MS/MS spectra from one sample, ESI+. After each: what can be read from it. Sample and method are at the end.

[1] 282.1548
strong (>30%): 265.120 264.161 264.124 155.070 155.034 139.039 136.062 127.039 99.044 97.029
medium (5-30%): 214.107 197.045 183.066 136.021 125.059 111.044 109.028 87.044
The ion is C11H24NO7+. This ion alone may not settle the call. Retention time: 81 s.
Peak formulas, by exact mass: 87.044 = C4H7O2+; 97.029 = C5H5O2+; 99.044 = C5H7O2+; 109.028 = C6H5O2+; 111.044 = C6H7O2+; 125.059 = C7H9O2+; 127.039 = C6H7O3+; 139.039 = C7H7O3+; 155.034 = C7H7O4+; 155.070 = C8H11O3+; 214.107 = C10H16NO4+

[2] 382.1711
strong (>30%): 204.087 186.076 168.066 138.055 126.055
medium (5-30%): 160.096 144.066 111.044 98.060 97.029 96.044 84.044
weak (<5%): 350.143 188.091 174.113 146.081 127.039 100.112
Likely formula C15H27NO10 ([M+H]+, ion C15H28NO10+). Likely class: Organooxygen compounds. Retention time: 80 s.
Peak formulas, by exact mass: 84.044 = C4H6NO+; 96.044 = C5H6NO+; 97.029 = C5H5O2+; 98.060 = C5H8NO+; 100.112 = C6H14N+; 111.044 = C6H7O2+; 126.055 = C6H8NO2+; 127.039 = C6H7O3+; 138.055 = C7H8NO2+; 144.066 = C6H10NO3+; 160.096 = C7H14NO3+; 168.066 = C8H10NO3+; 174.113 = C8H16NO3+; 186.076 = C8H12NO4+; 204.087 = C8H14NO5+

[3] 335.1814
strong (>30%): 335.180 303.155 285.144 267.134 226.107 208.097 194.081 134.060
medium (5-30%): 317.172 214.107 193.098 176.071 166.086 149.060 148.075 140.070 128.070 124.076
Ion formula probably C14H27N2O7+. This ion alone may not settle the call. Retention time: 83 s.
Peak formulas, by exact mass: 124.076 = C7H10NO+; 128.070 = C6H10NO2+; 134.060 = C8H8NO+; 140.070 = C7H10NO2+; 148.075 = C9H10NO+; 149.060 = C9H9O2+; 166.086 = C9H12NO2+; 176.071 = C10H10NO2+; 208.097 = C11H14NO3+; 214.107 = C10H16NO4+; 226.107 = C11H16NO4+; 267.134 = C13H19N2O4+; 285.144 = C13H21N2O5+; 303.155 = C13H23N2O6+; 335.180 = C14H27N2O7+ precursor

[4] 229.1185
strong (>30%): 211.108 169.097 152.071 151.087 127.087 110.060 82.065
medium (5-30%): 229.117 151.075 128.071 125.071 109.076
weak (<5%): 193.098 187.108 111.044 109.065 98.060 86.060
The ion is C10H17N2O4+. Retention time: 87 s.
Peak formulas, by exact mass: 82.065 = C5H8N+; 109.065 = C7H9O+; 109.076 = C6H9N2+; 110.060 = C6H8NO+; 125.071 = C6H9N2O+; 127.087 = C6H11N2O+; 128.071 = C6H10NO2+; 151.075 = C9H11O2+; 151.087 = C8H11N2O+; 152.071 = C8H10NO2+; 169.097 = C8H13N2O2+; 187.108 = C8H15N2O3+; 193.098 = C10H13N2O2+; 211.108 = C10H15N2O3+; 229.117 = C10H17N2O4+ precursor

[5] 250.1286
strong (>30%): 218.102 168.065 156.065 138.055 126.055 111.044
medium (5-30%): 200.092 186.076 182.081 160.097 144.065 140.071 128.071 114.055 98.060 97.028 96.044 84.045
Likely formula C10H19NO6 ([M+H]+, ion C10H20NO6+). Likely class: Organooxygen compounds. Retention time: 84 s.
Peak formulas, by exact mass: 84.045 = C4H6NO+; 96.044 = C5H6NO+; 97.028 = C5H5O2+; 98.060 = C5H8NO+; 111.044 = C6H7O2+; 114.055 = C5H8NO2+; 126.055 = C6H8NO2+; 128.071 = C6H10NO2+; 138.055 = C7H8NO2+; 140.071 = C7H10NO2+; 144.065 = C6H10NO3+; 156.065 = C7H10NO3+; 160.097 = C7H14NO3+; 168.065 = C8H10NO3+; 182.081 = C9H12NO3+; 186.076 = C8H12NO4+; 200.092 = C9H14NO4+; 218.102 = C9H16NO5+

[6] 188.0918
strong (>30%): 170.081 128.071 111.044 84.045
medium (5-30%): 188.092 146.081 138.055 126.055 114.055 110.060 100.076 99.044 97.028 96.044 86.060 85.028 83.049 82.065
The ion is C8H14NO4+. Likely class: Organooxygen compounds. May be an in-source fragment. Retention time: 85 s.
Peak formulas, by exact mass: 82.065 = C5H8N+; 83.049 = C5H7O+; 84.045 = C4H6NO+; 85.028 = C4H5O2+; 86.060 = C4H8NO+; 96.044 = C5H6NO+; 97.028 = C5H5O2+; 99.044 = C5H7O2+; 100.076 = C5H10NO+; 110.060 = C6H8NO+; 111.044 = C6H7O2+; 114.055 = C5H8NO2+; 126.055 = C6H8NO2+; 128.071 = C6H10NO2+; 138.055 = C7H8NO2+; 146.081 = C6H12NO3+; 170.081 = C8H12NO3+; 188.092 = C8H14NO4+ precursor

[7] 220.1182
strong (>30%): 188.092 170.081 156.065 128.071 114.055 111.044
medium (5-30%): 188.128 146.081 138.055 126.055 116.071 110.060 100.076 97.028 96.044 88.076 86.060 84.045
The ion is C9H18NO5+. Likely class: Organooxygen compounds. Retention time: 87 s.
Peak formulas, by exact mass: 84.045 = C4H6NO+; 86.060 = C4H8NO+; 88.076 = C4H10NO+; 96.044 = C5H6NO+; 97.028 = C5H5O2+; 100.076 = C5H10NO+; 110.060 = C6H8NO+; 111.044 = C6H7O2+; 114.055 = C5H8NO2+; 116.071 = C5H10NO2+; 126.055 = C6H8NO2+; 128.071 = C6H10NO2+; 138.055 = C7H8NO2+; 146.081 = C6H12NO3+; 156.065 = C7H10NO3+; 170.081 = C8H12NO3+; 188.092 = C8H14NO4+

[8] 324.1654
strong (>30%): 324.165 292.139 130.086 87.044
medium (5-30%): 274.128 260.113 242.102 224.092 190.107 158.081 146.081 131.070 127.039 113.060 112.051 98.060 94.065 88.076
Likely formula C13H25NO8 ([M+H]+, ion C13H26NO8+). Likely class: Organooxygen compounds. Retention time: 84 s.
Peak formulas, by exact mass: 87.044 = C4H7O2+; 88.076 = C4H10NO+; 94.065 = C6H8N+; 98.060 = C5H8NO+; 113.060 = C6H9O2+; 127.039 = C6H7O3+; 130.086 = C6H12NO2+; 131.070 = C6H11O3+; 146.081 = C6H12NO3+; 158.081 = C7H12NO3+; 190.107 = C8H16NO4+; 224.092 = C11H14NO4+; 242.102 = C11H16NO5+; 260.113 = C11H18NO6+; 274.128 = C12H20NO6+; 292.139 = C12H22NO7+; 324.165 = C13H26NO8+ precursor

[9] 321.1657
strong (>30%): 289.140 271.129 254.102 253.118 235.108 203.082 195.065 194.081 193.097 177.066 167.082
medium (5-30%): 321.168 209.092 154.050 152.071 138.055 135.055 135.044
Likely formula C13H24N2O7 ([M+H]+, ion C13H25N2O7+). Retention time: 81 s.
Peak formulas, by exact mass: 135.044 = C8H7O2+; 135.055 = C7H7N2O+; 138.055 = C7H8NO2+; 152.071 = C8H10NO2+; 154.050 = C7H8NO3+; 167.082 = C8H11N2O2+; 193.097 = C10H13N2O2+; 194.081 = C10H12NO3+; 195.065 = C10H11O4+; 203.082 = C11H11N2O2+; 209.092 = C10H13N2O3+; 235.108 = C12H15N2O3+; 253.118 = C12H17N2O4+; 254.102 = C12H16NO5+; 271.129 = C12H19N2O5+; 289.140 = C12H21N2O6+; 321.168 = C13H25N2O7+ precursor

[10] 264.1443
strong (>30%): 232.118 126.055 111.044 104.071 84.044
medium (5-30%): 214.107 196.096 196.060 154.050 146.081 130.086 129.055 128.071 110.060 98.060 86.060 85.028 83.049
Likely formula C11H21NO6 ([M+H]+, ion C11H22NO6+). Likely class: Organooxygen compounds. Retention time: 83 s.
Peak formulas, by exact mass: 83.049 = C5H7O+; 84.044 = C4H6NO+; 85.028 = C4H5O2+; 86.060 = C4H8NO+; 98.060 = C5H8NO+; 104.071 = C4H10NO2+; 110.060 = C6H8NO+; 111.044 = C6H7O2+; 126.055 = C6H8NO2+; 128.071 = C6H10NO2+; 129.055 = C6H9O3+; 130.086 = C6H12NO2+; 146.081 = C6H12NO3+; 196.096 = C10H14NO3+; 214.107 = C10H16NO4+; 232.118 = C10H18NO5+

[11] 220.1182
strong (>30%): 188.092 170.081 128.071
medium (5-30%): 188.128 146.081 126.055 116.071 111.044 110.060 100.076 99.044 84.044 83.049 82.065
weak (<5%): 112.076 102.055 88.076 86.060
Likely formula C9H17NO5 ([M+H]+, ion C9H18NO5+). Likely class: Organooxygen compounds. Retention time: 81 s.
Peak formulas, by exact mass: 82.065 = C5H8N+; 83.049 = C5H7O+; 84.044 = C4H6NO+; 86.060 = C4H8NO+; 88.076 = C4H10NO+; 99.044 = C5H7O2+; 100.076 = C5H10NO+; 110.060 = C6H8NO+; 111.044 = C6H7O2+; 116.071 = C5H10NO2+; 126.055 = C6H8NO2+; 128.071 = C6H10NO2+; 146.081 = C6H12NO3+; 170.081 = C8H12NO3+; 188.092 = C8H14NO4+

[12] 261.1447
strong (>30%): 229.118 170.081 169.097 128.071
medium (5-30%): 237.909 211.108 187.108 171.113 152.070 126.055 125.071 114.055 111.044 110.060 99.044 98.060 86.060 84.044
Likely formula C11H20N2O5 ([M+H]+, ion C11H21N2O5+). Retention time: 80 s.
Peak formulas, by exact mass: 84.044 = C4H6NO+; 86.060 = C4H8NO+; 98.060 = C5H8NO+; 99.044 = C5H7O2+; 110.060 = C6H8NO+; 111.044 = C6H7O2+; 114.055 = C5H8NO2+; 125.071 = C6H9N2O+; 126.055 = C6H8NO2+; 128.071 = C6H10NO2+; 152.070 = C8H10NO2+; 169.097 = C8H13N2O2+; 170.081 = C8H12NO3+; 171.113 = C8H15N2O2+; 187.108 = C8H15N2O3+; 211.108 = C10H15N2O3+; 229.118 = C10H17N2O4+

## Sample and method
Source given for the study: environmental samples
Acquired on: Q Exactive
Preparation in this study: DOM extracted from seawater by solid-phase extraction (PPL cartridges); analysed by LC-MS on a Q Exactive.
Setting: coral reef
Material: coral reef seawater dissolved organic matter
Method: Q Exactive LC-MS
Extract: solid-phase extraction (PPL)
Study: DOM - Curacao Coral Reef
